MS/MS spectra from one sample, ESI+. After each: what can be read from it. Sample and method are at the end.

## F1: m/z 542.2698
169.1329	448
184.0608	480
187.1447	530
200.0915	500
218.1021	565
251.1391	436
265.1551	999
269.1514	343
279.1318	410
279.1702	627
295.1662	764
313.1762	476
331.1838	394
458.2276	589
Likely formula C25H39N3O10 ([M+H]+, ion C25H40N3O10+). Likely class: Carboxylic acids and derivatives. It comes off at 3.1 min.
Structure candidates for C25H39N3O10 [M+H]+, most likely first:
  CC(C)CC(NC(=O)C(NCC(=O)C(O)C(O)C(O)CO)C(C)O)C(=O)NC(Cc1ccccc1)C(=O)O (in silico), p=0.18
  CCC(C)C(NC(=O)C(NCC(=O)C(O)C(O)C(O)CO)C(C)O)C(=O)NC(Cc1ccccc1)C(=O)O (in silico), p=0.03
  other, p=0.79
Peak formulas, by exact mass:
  458.2276 C24H32N3O6+ loss of CH8O4
  331.1838 C15H27N2O6+
  313.1762 C15H25N2O5+
  295.1662 C15H23N2O4+
  279.1702 C15H23N2O3+
  265.1551 C14H21N2O3+
  251.1391 C13H19N2O3+
  218.1021 C9H16NO5+
  200.0915 C9H14NO4+
  187.1447 C9H19N2O2+
  184.0608 C8H10NO4+
  169.1329 C9H17N2O+

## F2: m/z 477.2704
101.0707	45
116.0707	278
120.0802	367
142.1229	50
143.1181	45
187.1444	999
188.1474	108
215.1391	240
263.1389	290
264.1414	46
Likely formula C24H36N4O6 ([M+H]+, ion C24H37N4O6+). Likely class: Polypeptides. It comes off at 3.4 min.
Structure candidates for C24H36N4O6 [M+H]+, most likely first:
  CCC(C)C(NC(=O)C(N)C(C)O)C(=O)NC(Cc1ccccc1)C(=O)N1CCCC1C(=O)O (in silico), p=0.13
  CC(C)CC(NC(=O)C(N)C(C)O)C(=O)NC(Cc1ccccc1)C(=O)N1CCCC1C(=O)O (in silico), p=0.08
  other, p=0.79
Peak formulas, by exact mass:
  263.1389 C14H19N2O3+
  215.1391 C10H19N2O3+
  187.1444 C9H19N2O2+
  143.1181 C7H15N2O+
  142.1229 C8H16NO+
  120.0802 C8H10N+
  116.0707 C5H10NO2+
  101.0707 C4H9N2O+

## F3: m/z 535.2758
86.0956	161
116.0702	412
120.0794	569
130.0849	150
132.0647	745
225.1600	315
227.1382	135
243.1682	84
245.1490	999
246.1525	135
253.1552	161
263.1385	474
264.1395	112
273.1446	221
Likely formula C26H38N4O8 ([M+H]+, ion C26H39N4O8+). Likely class: Polypeptides. It comes off at 3.5 min.
Peak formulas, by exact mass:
  273.1446 C12H21N2O5+
  263.1385 C14H19N2O3+
  253.1552 C13H21N2O3+
  245.1490 C11H21N2O4+
  227.1382 C11H19N2O3+
  225.1600 C12H21N2O2+
  132.0647 C5H10NO3+
  120.0794 C8H10N+
  116.0702 C5H10NO2+
  86.0956 C5H12N+

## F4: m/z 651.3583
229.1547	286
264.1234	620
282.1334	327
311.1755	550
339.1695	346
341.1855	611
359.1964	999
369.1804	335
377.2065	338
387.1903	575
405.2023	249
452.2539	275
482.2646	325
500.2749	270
Likely formula C32H50N4O10 ([M+H]+, ion C32H51N4O10+). Likely class: Carboxylic acids and derivatives. It comes off at 3.8 min.
Structure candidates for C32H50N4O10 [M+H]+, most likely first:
  CC(C)CC(NC(=O)C(Cc1ccccc1)NCC(=O)C(O)C(O)C(O)CO)C(=O)NC(CC(C)C)C(=O)N1CCCC1C(=O)O (in silico), p=0.18
  other, p=0.82
Peak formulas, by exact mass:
  500.2749 C27H38N3O6+
  405.2023 C21H29N2O6+
  377.2065 C20H29N2O5+
  369.1804 C21H25N2O4+
  359.1964 C20H27N2O4+
  341.1855 C20H25N2O3+
  339.1695 C20H23N2O3+
  311.1755 C19H23N2O2+
  282.1334 C14H20NO5+
  264.1234 C14H18NO4+
  229.1547 C11H21N2O3+

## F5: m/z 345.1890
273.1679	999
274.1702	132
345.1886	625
Likely formula C15H30O7 ([M+Na]+, ion C15H30NaO7+). It comes off at 3.8 min.
Structure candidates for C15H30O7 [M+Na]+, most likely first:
  CC(O)COC(C)COC(C)COC(C)COCCC(=O)O, p=0.22
  CC(O)COC(C)COC(C)COC(C)COC(C)C(=O)O (in silico), p=0.12
  CCCCOCCOCCOCCOCCOCCC(=O)O, p=0.07
  other, p=0.59

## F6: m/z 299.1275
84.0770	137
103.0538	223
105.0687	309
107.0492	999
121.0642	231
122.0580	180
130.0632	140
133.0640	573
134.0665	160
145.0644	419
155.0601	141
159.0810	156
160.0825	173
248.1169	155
The ion is C18H19O4+. It comes off at 3.9 min.
Structure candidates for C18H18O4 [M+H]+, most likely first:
  Enterolactone, O=C1OCC(Cc2cccc(O)c2)C1Cc1cccc(O)c1, p=0.23
  3,4-bis[(4-hydroxyphenyl)methyl]oxolan-2-one, O=C1OCC(Cc2ccc(O)cc2)C1Cc1ccc(O)cc1, p=0.05
  other, p=0.72
Peak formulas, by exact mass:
  159.0810 C11H11O+
  145.0644 C10H9O+
  133.0640 C9H9O+
  121.0642 C8H9O+
  107.0492 C7H7O+
  105.0687 C8H9+
  103.0538 C8H7+

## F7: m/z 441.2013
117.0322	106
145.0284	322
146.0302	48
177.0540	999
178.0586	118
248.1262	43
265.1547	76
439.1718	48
Tentative: Diferuloyl putrescine (C24H28N2O6, [M+H]+), COc1cc(C=CC(=O)NCCCCNC(=O)C=Cc2ccc(O)c(OC)c2)ccc1O, or a close isomer. Belongs to Benzenoids > Phenols. It comes off at 4.0 min.
Peak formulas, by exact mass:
  265.1547 C14H21N2O3+
  177.0540 C10H9O3+
  145.0284 C9H5O2+
  117.0322 C8H5O+

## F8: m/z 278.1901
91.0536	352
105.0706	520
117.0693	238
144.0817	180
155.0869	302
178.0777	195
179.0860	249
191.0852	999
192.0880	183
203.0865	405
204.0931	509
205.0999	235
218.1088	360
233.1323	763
The ion is C20H24N+. Likely class: Dibenzocycloheptenes. Possibly formed in the source. It comes off at 4.1 min.
Peak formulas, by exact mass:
  233.1323 C18H17+ loss of C2H7N
  205.0999 C16H13+ loss of C4H11N
  191.0852 C15H11+ loss of C5H13N
  179.0860 C14H11+ loss of C6H13N
  144.0817 C10H10N+
  117.0693 C9H9+
  105.0706 C8H9+
  91.0536 C7H7+

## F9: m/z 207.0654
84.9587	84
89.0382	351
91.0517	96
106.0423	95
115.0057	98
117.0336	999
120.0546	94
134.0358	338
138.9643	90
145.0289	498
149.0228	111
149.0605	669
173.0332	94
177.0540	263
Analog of IsoFerulic acid (COc1ccc(C=CC(=O)O)cc1O); mass difference +12.0000, +C. 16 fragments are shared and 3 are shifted. Likely C11H10O4, observed as [M+H]+. The link is tentative. It comes off at 4.3 min.
Peak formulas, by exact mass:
  177.0540 C10H9O3+ loss of CH2O
  149.0605 C9H9O2+ loss of C2H2O2
  145.0289 C9H5O2+ loss of C2H6O2
  117.0336 C8H5O+ loss of C3H6O3
  89.0382 C7H5+

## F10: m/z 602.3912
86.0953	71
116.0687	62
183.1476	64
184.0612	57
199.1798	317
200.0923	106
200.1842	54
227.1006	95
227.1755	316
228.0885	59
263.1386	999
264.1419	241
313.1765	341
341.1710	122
Likely formula C32H51N5O6 ([M+H]+, ion C32H52N5O6+). Likely class: Polypeptides. It comes off at 4.4 min.
Peak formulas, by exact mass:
  341.1710 C16H25N2O6+
  313.1765 C15H25N2O5+
  263.1386 C14H19N2O3+
  228.0885 C11H10N5O+
  227.1755 C12H23N2O2+
  199.1798 C11H23N2O+
  86.0953 C5H12N+

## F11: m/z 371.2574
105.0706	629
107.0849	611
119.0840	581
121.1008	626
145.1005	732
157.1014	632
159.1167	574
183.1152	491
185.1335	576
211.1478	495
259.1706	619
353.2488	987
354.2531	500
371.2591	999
The ion is C24H35O3+. Likely class: Steroids and steroid derivatives. It comes off at 4.5 min.
Peak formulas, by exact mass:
  371.2591 C24H35O3+ precursor
  353.2488 C24H33O2+ loss of H2O
  259.1706 C17H23O2+
  211.1478 C16H19+
  185.1335 C14H17+
  159.1167 C12H15+
  157.1014 C12H13+
  145.1005 C11H13+
  121.1008 C9H13+
  107.0849 C8H11+
  105.0706 C8H9+

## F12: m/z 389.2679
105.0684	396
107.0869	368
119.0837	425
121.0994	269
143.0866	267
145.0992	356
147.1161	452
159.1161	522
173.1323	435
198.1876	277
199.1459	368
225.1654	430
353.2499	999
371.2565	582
The ion is C24H37O4+. Likely class: Steroids and steroid derivatives. It comes off at 4.6 min.
Structure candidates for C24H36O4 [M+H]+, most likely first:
  3,12-Diketocholanic acid, CC(CCC(=O)O)C1CCC2C3CCC4CC(=O)CCC4(C)C3CC(=O)C12C, p=0.16
  3alpha-Hydroxy-15-oxo-5beta-chol-8-en-24-oic Acid, CC(CCC(=O)O)C1CC(=O)C2C3=C(CCC21C)C1(C)CCC(O)CC1CC3, p=0.07
  3beta-Hydroxy-11-oxo-5beta-chol-8-en-24-oic Acid, CC(CCC(=O)O)C1CCC2C3=C(C(=O)CC21C)C1(C)CCC(O)CC1CC3, p=0.06
  3,6-Diketocholanic acid, CC(CCC(=O)O)C1CCC2C3CC(=O)C4CC(=O)CCC4(C)C3CCC12C, p=0.03
  other, p=0.68
Peak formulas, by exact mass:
  371.2565 C24H35O3+ loss of H2O
  353.2499 C24H33O2+ loss of 2 H2O
  225.1654 C17H21+
  173.1323 C13H17+
  159.1161 C12H15+
  147.1161 C11H15+
  143.0866 C11H11+

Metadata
Species: Mus musculus
Acquired on: maXis
Material: feces
Method: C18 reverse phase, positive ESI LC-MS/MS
Treatment: 2FL in drinking water
Treatment stage: Treatment
Time: day of treatment: d5
Repository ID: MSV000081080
